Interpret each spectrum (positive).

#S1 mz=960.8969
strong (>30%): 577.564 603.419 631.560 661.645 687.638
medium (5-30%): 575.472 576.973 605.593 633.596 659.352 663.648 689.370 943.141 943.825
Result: Ion formula C61H118NO6+; adduct and structure open. (p = 0.95). Elutes at 1765 s.

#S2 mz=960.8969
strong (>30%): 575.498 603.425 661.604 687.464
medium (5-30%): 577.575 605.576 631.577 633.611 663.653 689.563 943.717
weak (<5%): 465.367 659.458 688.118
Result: Ion formula C61H118NO6+; adduct and structure open. Likely class: Glycerolipids. (p = 0.93). Elutes at 1832 s.

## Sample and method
Source: Mus musculus
Acquired on: LTQ-FT Thermo Scientific
Treatment: fed normal chow diet
Genotype: wild type
Method: phospholipid positive mode LC-MS, FT-ICR
Material: hepatocyte lipid droplets
Project: MetaboLights MTBLS26 - GNPS Lipidomic analysis of lipid droplets from murine hepatocytes reveals distinct signatures for nutritional stress.
Accession: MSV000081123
